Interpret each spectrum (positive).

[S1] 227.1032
84.045 (0.56) = C4H6NO+; 96.081 (0.02); 114.092 (0.05) = C6H12NO+; 116.071 (1.00) = C5H10NO2+; 140.107 (0.18) = C8H14NO+; 142.123 (0.02)
156.126 (0.03); 181.097 (0.47) = C9H13N2O2+; 209.092 (0.57) = C10H13N2O3+; 227.103 (0.36) = C10H15N2O4+ (precursor)
Interpretation: Likely formula C10H14N2O4 ([M+H]+, ion C10H15N2O4+). Likely class: Carboxylic acids and derivatives. It comes off at 3.2 min.
Chance of each structure for C10H14N2O4 [M+H]+: PyroGlu-Pro, O=C1CCC(C(=O)N2CCCC2C(=O)O)N1 0.45 | CC1=NC(C(=O)N2CCCC2C(=O)O)CO1 0.05 | Cyclo(Pro-Glu), O=C(O)CCC1NC(=O)C2CCCN2C1=O 0.03 | none of these 0.47

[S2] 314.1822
95.061 (0.03) = C5H7N2+; 112.087 (0.08) = C5H10N3+; 114.103 (0.03) = C5H12N3+; 115.087 (0.16) = C5H11N2O+; 116.071 (0.46) = C5H10NO2+; 139.087 (0.06) = C7H11N2O+
157.097 (0.22) = C7H13N2O2+; 182.093 (0.06) = C8H12N3O2+; 194.078 (0.02); 199.119 (0.43) = C8H15N4O2+; 217.130 (0.35) = C8H17N4O3+; 237.124 (0.06) = C12H17N2O3+
296.170 (0.12); 314.182 (1.00) = C13H24N5O4+ (precursor)
Interpretation: Likely formula C13H23N5O4 ([M+H]+, ion C13H24N5O4+). Likely class: Polypeptides. It comes off at 3.2 min.
Chance of each structure for C13H23N5O4 [M+H]+: CC(=O)NC(CCCNC(=N)N)C(=O)N1CCCC1C(=O)O (in silico) 0.21 | none of these 0.79

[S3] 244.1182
84.081 (0.06) = C5H10N+; 97.029 (0.21) = C5H5O2+; 100.076 (0.64) = C5H10NO+; 112.076 (0.34) = C6H10NO+; 136.076 (0.05) = C8H10NO+; 152.107 (0.03) = C9H14NO+
164.071 (0.02); 178.087 (0.03) = C10H12NO2+; 180.102 (0.02); 196.097 (0.26) = C10H14NO3+; 198.113 (0.06) = C10H16NO3+; 208.097 (0.33) = C11H14NO3+
226.108 (0.44) = C11H16NO4+; 244.118 (1.00) = C11H18NO5+ (precursor)
Interpretation: Ion formula C11H18NO5+; adduct and structure open. Likely class: Organooxygen compounds. It comes off at 3.2 min.
Chance of each structure for C11H19NO6 [M+H-H2O]+: O=C1CCCCN1CC1(O)OC(CO)C(O)C1O (in silico) 0.09 | O=C1CCCCN1CC1(O)OCC(O)C(O)C1O (in silico) 0.04 | none of these 0.87

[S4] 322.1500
83.013 (0.04); 87.044 (0.08) = C4H7O2+; 88.040 (0.42) = C3H6NO2+; 98.097 (0.03); 115.039 (0.05) = C5H7O3+; 133.050 (1.00) = C5H9O4+
144.102 (0.27) = C7H14NO2+; 161.045 (0.07) = C6H9O5+; 191.082 (0.05); 258.134 (0.19) = C12H20NO5+; 276.144 (0.30) = C12H22NO6+; 281.022 (0.16)
304.140 (0.05) = C13H22NO7+; 322.151 (0.13) = C13H24NO8+ (precursor)
Interpretation: Likely formula C13H23NO8 ([M+H]+, ion C13H24NO8+). Likely class: Carboxylic acids and derivatives. It comes off at 3.2 min.

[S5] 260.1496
84.081 (0.02); 86.097 (0.13) = C5H12N+; 111.044 (0.03); 127.063 (0.05); 128.071 (0.04); 132.102 (0.05) = C6H14NO2+
140.071 (0.09) = C7H10NO2+; 145.073 (0.04); 168.138 (0.04) = C10H18NO+; 196.133 (0.16) = C11H18NO2+; 214.144 (1.00) = C11H20NO3+; 242.139 (0.09) = C12H20NO4+
260.149 (0.42) = C12H22NO5+ (precursor)
Interpretation: Likely formula C12H21NO5 ([M+H]+, ion C12H22NO5+). Likely class: Carboxylic acids and derivatives. It comes off at 3.2 min.

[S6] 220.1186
85.065 (0.06) = C5H9O+; 86.097 (0.02); 90.055 (1.00) = C3H8NO2+; 95.049 (0.04) = C6H7O+; 98.024 (0.06) = C4H4NO2+; 103.076 (0.06) = C5H11O2+ from *C(O)C(C)(C)CO
116.034 (0.18) = C4H6NO3+ from *C(=O)NCCC(=O)O; 124.076 (0.11) = C7H10NO+; 142.087 (0.07) = C7H12NO2+; 166.087 (0.03) = C9H12NO2+; 174.113 (0.05) = C8H16NO3+; 184.097 (0.28) = C9H14NO3+
202.108 (0.42) = C9H16NO4+; 220.118 (0.46) = C9H18NO5+ (precursor)
Interpretation: pantothenic acid, C9H17NO5, [M+H]+, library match (level 2). SMILES CC(C)(CO)C(O)C(=O)NCCC(=O)O. It comes off at 3.2 min.

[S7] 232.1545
85.029 (0.17) = C4H5O2+; 86.097 (0.09) = C5H12N+; 88.040 (0.99) = C3H6NO2+; 98.097 (0.22) = C6H12N+; 114.091 (0.04); 116.107 (0.22) = C6H14NO+
144.066 (0.05) = C6H10NO3+; 144.102 (1.00) = C7H14NO2+; 154.086 (0.05) = C8H12NO2+; 170.081 (0.08) = C8H12NO3+; 172.097 (0.11) = C8H14NO3+; 196.097 (0.06)
214.108 (0.47); 232.155 (0.13) = C11H22NO4+ (precursor)
Interpretation: Ion formula C11H22NO4+; adduct and structure open. It comes off at 3.2 min.

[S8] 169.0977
97.029 (0.10) = C5H5O2+; 109.065 (0.04) = C7H9O+; 109.076 (0.14) = C6H9N2+; 121.076 (0.17) = C7H9N2+; 123.092 (0.05) = C7H11N2+; 125.071 (0.12) = C6H9N2O+
128.019 (0.06); 133.076 (0.07) = C8H9N2+; 139.087 (0.04); 151.087 (1.00) = C8H11N2O+; 169.097 (0.85) = C8H13N2O2+ (precursor)
Interpretation: Ion formula C8H13N2O2+; adduct and structure open. Likely class: Diazines. It comes off at 3.2 min.

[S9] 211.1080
85.040 (0.20) = C3H5N2O+; 96.081 (0.08) = C6H10N+; 113.035 (0.05) = C4H5N2O2+; 113.108 (0.22) = C6H13N2+; 124.076 (0.04); 141.102 (1.00) = C7H13N2O+
147.092 (0.11) = C9H11N2+; 169.097 (0.13) = C8H13N2O2+; 193.098 (0.06) = C10H13N2O2+; 193.134 (0.02); 211.108 (0.37) = C10H15N2O3+ (precursor)
Interpretation: Ion formula C10H15N2O3+; adduct and structure open. Likely class: Carboxylic acids and derivatives. It comes off at 3.2 min.
Chance of each structure for C10H14N2O3 [M+H]+: 1-acetyl-3-(2-methylpropylidene)piperazine-2,5-dione, CC(=O)N1CC(=O)NC(=CC(C)C)C1=O 0.11 | none of these 0.89

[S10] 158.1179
84.081 (0.27) = C5H10N+; 86.060 (0.28) = C4H8NO+; 87.068 (0.22); 88.076 (0.18) = C4H10NO+; 97.008 (0.05); 98.097 (0.52) = C6H12N+
106.992 (0.06); 111.968 (0.08); 112.076 (1.00) = C6H10NO+; 125.003 (0.12); 140.071 (0.20); 140.107 (0.26) = C8H14NO+
140.143 (0.08); 158.118 (0.67) = C8H16NO2+ (precursor)
Interpretation: Likely formula C8H15NO2 ([M+H]+, ion C8H16NO2+). It comes off at 3.2 min.

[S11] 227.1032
84.045 (0.61) = C4H6NO+; 114.091 (0.03); 116.071 (1.00) = C5H10NO2+; 140.107 (0.13) = C8H14NO+; 156.126 (0.02); 181.097 (0.56) = C9H13N2O2+
209.092 (0.70) = C10H13N2O3+; 227.103 (0.38) = C10H15N2O4+ (precursor)
Interpretation: Ion formula C10H15N2O4+; adduct and structure open. Likely class: Carboxylic acids and derivatives. It comes off at 3.3 min.

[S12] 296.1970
84.081 (0.08) = C5H10N+; 125.071 (0.18) = C6H9N2O+; 179.117 (0.04) = C10H15N2O+; 181.134 (0.06) = C10H17N2O+; 209.129 (0.74) = C11H17N2O2+; 237.124 (0.04) = C12H17N2O3+
278.186 (0.06) = C15H24N3O2+; 296.197 (1.00) = C15H26N3O3+ (precursor)
Interpretation: Likely formula C15H25N3O3 ([M+H]+, ion C15H26N3O3+). It comes off at 3.3 min.

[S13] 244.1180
84.081 (0.05) = C5H10N+; 97.029 (0.17) = C5H5O2+; 100.076 (0.55) = C5H10NO+; 112.076 (0.26) = C6H10NO+; 113.964 (0.04); 136.076 (0.04) = C8H10NO+
164.071 (0.03) = C9H10NO2+; 196.097 (0.25) = C10H14NO3+; 198.112 (0.10) = C10H16NO3+; 208.097 (0.43) = C11H14NO3+; 212.110 (0.05); 212.128 (0.02)
226.108 (0.38) = C11H16NO4+; 244.118 (1.00) = C11H18NO5+ (precursor)
Interpretation: Ion formula C11H18NO5+; adduct and structure open. Likely class: Organooxygen compounds. It comes off at 3.3 min.
Chance of each structure for C11H19NO6 [M+H-H2O]+: O=C1CCCCN1CC1(O)OC(CO)C(O)C1O (in silico) 0.09 | O=C1CCCCN1CC1(O)OCC(O)C(O)C1O (in silico) 0.04 | none of these 0.87

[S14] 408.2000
96.045 (0.69) = C5H6NO+; 126.055 (0.30) = C6H8NO2+; 141.102 (0.11) = C7H13N2O+; 144.066 (0.31) = C6H10NO3+; 166.087 (0.37) = C9H12NO2+; 187.108 (0.13) = C8H15N2O3+
212.092 (0.39) = C10H14NO4+; 229.119 (0.09) = C10H17N2O4+; 306.146 (0.08) = C15H20N3O4+; 307.129 (0.10) = C15H19N2O5+; 324.155 (1.00) = C15H22N3O5+; 354.166 (0.56) = C16H24N3O6+
355.149 (0.10) = C16H23N2O7+; 372.177 (0.23) = C16H26N3O7+
Interpretation: Likely formula C16H29N3O9 ([M+H]+, ion C16H30N3O9+). It comes off at 3.3 min.

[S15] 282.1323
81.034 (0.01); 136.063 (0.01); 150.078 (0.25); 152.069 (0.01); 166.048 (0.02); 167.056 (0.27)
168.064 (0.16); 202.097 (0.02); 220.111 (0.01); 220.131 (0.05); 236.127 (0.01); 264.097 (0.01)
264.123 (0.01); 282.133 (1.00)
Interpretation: No annotation. It comes off at 3.3 min.

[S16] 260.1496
84.081 (0.02); 86.097 (0.13) = C5H12N+; 111.044 (0.03); 127.063 (0.05); 128.071 (0.03); 132.102 (0.05) = C6H14NO2+
140.071 (0.10) = C7H10NO2+; 145.074 (0.04); 168.139 (0.04); 196.133 (0.17) = C11H18NO2+; 214.144 (1.00) = C11H20NO3+; 242.139 (0.09) = C12H20NO4+
260.149 (0.43) = C12H22NO5+ (precursor)
Interpretation: Likely formula C12H21NO5 ([M+H]+, ion C12H22NO5+). It comes off at 3.3 min.

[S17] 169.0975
94.065 (0.03) = C6H8N+; 97.029 (0.02) = C5H5O2+; 109.076 (0.05) = C6H9N2+; 110.084 (0.01); 111.092 (0.03) = C6H11N2+; 121.076 (0.05) = C7H9N2+
122.084 (0.04); 123.092 (0.07) = C7H11N2+; 125.071 (0.03) = C6H9N2O+; 133.076 (0.02) = C8H9N2+; 138.079 (0.15) = C7H10N2O+•; 139.087 (0.18) = C7H11N2O+
151.087 (0.42) = C8H11N2O+; 169.097 (1.00) = C8H13N2O2+ (precursor)
Interpretation: Ion formula C8H13N2O2+; adduct and structure open. Likely class: Diazines. It comes off at 3.3 min.

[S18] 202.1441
82.065 (0.02); 86.060 (0.04); 87.068 (0.05); 88.076 (0.04); 98.097 (0.03); 100.076 (0.05) = C5H10NO+
114.092 (0.12) = C6H12NO+; 138.128 (0.04); 140.107 (0.07) = C8H14NO+; 156.139 (1.00) = C9H18NO+; 158.118 (0.27) = C8H16NO2+; 166.087 (0.03)
184.097 (0.04); 202.144 (0.25) = C10H20NO3+ (precursor)
Interpretation: Likely formula C10H19NO3 ([M+H]+, ion C10H20NO3+). Likely class: Carboxylic acids and derivatives. It comes off at 3.3 min.
Chance of each structure for C10H19NO3 [M+H]+: CC(=O)C(C)NC(CC(C)C)C(=O)O (in silico) 0.13 | none of these 0.87

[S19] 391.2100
81.034 (0.11) = C5H5O+; 149.024 (0.29) = C8H5O3+; 178.086 (0.03); 196.097 (0.11) = C10H14NO3+; 214.108 (0.11) = C10H16NO4+; 229.155 (0.13) = C11H21N2O3+
232.119 (0.03); 355.187 (1.00) = C17H27N2O6+; 373.198 (0.12) = C17H29N2O7+; 391.208 (0.03) = C17H31N2O8+ (precursor)
Interpretation: Likely formula C17H30N2O8 ([M+H]+, ion C17H31N2O8+). It comes off at 3.3 min.
Chance of each structure for C17H30N2O8 [M+H]+: CC(C)CC(NC(=O)C1CCCN1CC(=O)C(O)C(O)C(O)CO)C(=O)O (in silico) 0.11 | CCC(C)C(NC(=O)C1CCCN1CC(=O)C(O)C(O)C(O)CO)C(=O)O (in silico) 0.03 | none of these 0.86

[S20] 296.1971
84.081 (0.09) = C5H10N+; 125.071 (0.19) = C6H9N2O+; 153.067 (0.02); 179.118 (0.04) = C10H15N2O+; 181.134 (0.05) = C10H17N2O+; 209.129 (0.71) = C11H17N2O2+
236.092 (0.02); 237.124 (0.02); 278.186 (0.06) = C15H24N3O2+; 296.197 (1.00) = C15H26N3O3+ (precursor)
Interpretation: Likely formula C15H25N3O3 ([M+H]+, ion C15H26N3O3+). It comes off at 3.4 min.

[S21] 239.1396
79.092 (0.01); 97.076 (0.07) = C5H9N2+; 112.990 (0.02); 125.024 (0.05) = C6H5O3+; 137.107 (0.03) = C8H13N2+; 151.087 (0.02) = C8H11N2O+
179.082 (0.02) = C9H11N2O2+; 179.118 (0.15) = C10H15N2O+; 193.133 (0.02) = C11H17N2O+; 196.096 (0.03) = C10H14NO3+; 207.112 (0.02) = C11H15N2O2+; 221.094 (0.02)
221.128 (0.22) = C12H17N2O2+; 239.139 (1.00) = C12H19N2O3+ (precursor)
Interpretation: Ion formula C12H19N2O3+; adduct and structure open. It comes off at 3.4 min.

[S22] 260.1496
84.081 (0.02); 86.097 (0.13) = C5H12N+; 111.044 (0.03); 127.063 (0.05); 128.071 (0.03); 132.102 (0.05) = C6H14NO2+
140.071 (0.09) = C7H10NO2+; 145.073 (0.03); 168.139 (0.03); 196.133 (0.16) = C11H18NO2+; 214.144 (1.00) = C11H20NO3+; 242.139 (0.10) = C12H20NO4+
260.149 (0.42) = C12H22NO5+ (precursor)
Interpretation: Likely formula C12H21NO5 ([M+H]+, ion C12H22NO5+). Likely class: Carboxylic acids and derivatives. It comes off at 3.4 min.

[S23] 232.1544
86.097 (0.08) = C5H12N+; 87.100 (0.05); 88.039 (0.50) = C3H6NO2+; 88.076 (0.13) = C4H10NO+; 98.097 (0.22) = C6H12N+; 116.107 (0.28) = C6H14NO+
144.066 (0.03); 144.102 (1.00) = C7H14NO2+; 154.087 (0.03); 168.102 (0.03); 172.097 (0.05) = C8H14NO3+; 186.149 (0.04) = C10H20NO2+
214.108 (0.08); 232.154 (0.05) = C11H22NO4+ (precursor)
Interpretation: Ion formula C11H22NO4+; adduct and structure open. Likely class: Carboxylic acids and derivatives. It comes off at 3.4 min.

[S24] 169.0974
94.065 (0.02) = C6H8N+; 96.068 (0.01); 97.029 (0.01); 109.076 (0.02) = C6H9N2+; 110.084 (0.02); 111.092 (0.03) = C6H11N2+
122.084 (0.05) = C7H10N2+•; 123.092 (0.07) = C7H11N2+; 125.071 (0.01); 137.071 (0.01); 138.079 (0.15) = C7H10N2O+•; 139.087 (0.20) = C7H11N2O+
151.087 (0.24) = C8H11N2O+; 169.097 (1.00) = C8H13N2O2+ (precursor)
Interpretation: Ion formula C8H13N2O2+; adduct and structure open. Likely class: Diazines. It comes off at 3.4 min.

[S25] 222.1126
97.029 (0.04); 98.061 (0.07) = C5H8NO+; 117.070 (0.03); 120.081 (0.27) = C8H10N+; 125.023 (0.08) = C6H5O3+; 131.049 (0.04)
144.081 (1.00) = C10H10N+; 162.092 (0.09) = C10H12NO+; 163.039 (0.03); 176.107 (0.50) = C11H14NO+; 178.122 (0.03); 190.085 (0.03)
194.117 (0.04) = C11H16NO2+; 222.113 (0.50) = C12H16NO3+ (precursor)
Interpretation: Ion formula C12H16NO3+; adduct and structure open. Likely class: Carboxylic acids and derivatives. It comes off at 3.4 min.
Chance of each structure for C12H17NO4 [M+H-H2O]+: CC(NC(Cc1ccccc1)C(=O)O)C(O)O 0.18 | none of these 0.82

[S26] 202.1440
86.060 (0.13) = C4H8NO+; 87.068 (0.10); 88.076 (0.06) = C4H10NO+; 98.097 (0.13) = C6H12N+; 100.076 (0.04) = C5H10NO+; 112.076 (0.07) = C6H10NO+
114.092 (0.43) = C6H12NO+; 122.097 (0.03); 140.107 (0.27) = C8H14NO+; 156.139 (1.00) = C9H18NO+; 158.118 (0.97) = C8H16NO2+; 184.097 (0.04)
184.133 (0.04) = C10H18NO2+; 202.144 (0.60) = C10H20NO3+ (precursor)
Interpretation: Likely formula C10H19NO3 ([M+H]+, ion C10H20NO3+). Likely class: Carboxylic acids and derivatives. It comes off at 3.4 min.
Chance of each structure for C10H19NO3 [M+H]+: CC(=O)C(C)NC(CC(C)C)C(=O)O (in silico) 0.13 | none of these 0.87

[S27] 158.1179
81.070 (0.02); 86.060 (0.41) = C4H8NO+; 87.068 (0.36); 88.076 (0.10) = C4H10NO+; 96.081 (0.06) = C6H10N+; 97.065 (0.02)
98.060 (0.02); 98.096 (0.81) = C6H12N+; 99.081 (0.02); 112.076 (0.05) = C6H10NO+; 112.112 (0.02); 122.096 (0.06) = C8H12N+
140.107 (0.40) = C8H14NO+; 158.118 (1.00) = C8H16NO2+ (precursor)
Interpretation: Ion formula C8H16NO2+; adduct and structure open. It comes off at 3.4 min.

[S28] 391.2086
81.034 (0.09) = C5H5O+; 149.023 (0.14) = C8H5O3+; 196.097 (0.08) = C10H14NO3+; 214.107 (0.10) = C10H16NO4+; 229.154 (0.13) = C11H21N2O3+; 232.118 (0.04)
258.134 (0.02); 307.164 (0.04) = C16H23N2O4+; 355.187 (1.00) = C17H27N2O6+; 373.198 (0.16) = C17H29N2O7+; 391.210 (0.05) = C17H31N2O8+ (precursor)
Interpretation: Likely formula C17H30N2O8 ([M+H]+, ion C17H31N2O8+). Likely class: Carboxylic acids and derivatives. It comes off at 3.4 min.
Chance of each structure for C17H30N2O8 [M+H]+: CC(C)CC(NC(=O)C1CCCN1CC(=O)C(O)C(O)C(O)CO)C(=O)O (in silico) 0.11 | CCC(C)C(NC(=O)C1CCCN1CC(=O)C(O)C(O)C(O)CO)C(=O)O (in silico) 0.03 | none of these 0.86

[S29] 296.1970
84.081 (0.08) = C5H10N+; 125.071 (0.16) = C6H9N2O+; 153.066 (0.01); 179.118 (0.05) = C10H15N2O+; 181.134 (0.05) = C10H17N2O+; 209.129 (0.70) = C11H17N2O2+
278.186 (0.06) = C15H24N3O2+; 296.197 (1.00) = C15H26N3O3+ (precursor)
Interpretation: Likely formula C15H25N3O3 ([M+H]+, ion C15H26N3O3+). It comes off at 3.4 min.

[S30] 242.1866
84.081 (0.13) = C5H10N+; 85.040 (0.05) = C3H5N2O+; 86.097 (0.09) = C5H12N+; 112.076 (0.05) = C6H10NO+; 113.035 (0.03); 113.108 (0.05) = C6H13N2+
129.102 (0.04); 141.102 (0.17) = C7H13N2O+; 152.144 (0.04) = C10H18N+; 169.097 (0.05) = C8H13N2O2+; 197.165 (0.22) = C11H21N2O+; 225.160 (1.00) = C12H21N2O2+
242.186 (0.72) = C12H24N3O2+ (precursor)
Interpretation: Likely formula C12H23N3O2 ([M+H]+, ion C12H24N3O2+). It comes off at 3.5 min.
Chance of each structure for C12H23N3O2 [M+H]+: 3-(4-aminobutyl)-6-(2-methylpropyl)piperazine-2,5-dione, CC(C)CC1NC(=O)C(CCCCN)NC1=O 0.40 | 3-(4-aminobutyl)-6-[(2S)-butan-2-yl]piperazine-2,5-dione, CCC(C)C1NC(=O)C(CCCCN)NC1=O (in silico) 0.10 | none of these 0.50

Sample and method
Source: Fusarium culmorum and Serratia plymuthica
Acquired on: Q-Exactive
Preparation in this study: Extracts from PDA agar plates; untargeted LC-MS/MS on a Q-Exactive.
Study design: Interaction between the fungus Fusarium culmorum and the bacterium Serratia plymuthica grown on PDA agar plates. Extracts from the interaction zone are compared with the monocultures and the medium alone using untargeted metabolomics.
Treatment: co-culture interaction zone
Medium: PDA agar
Dataset: Fusarium - Serratia Interaction
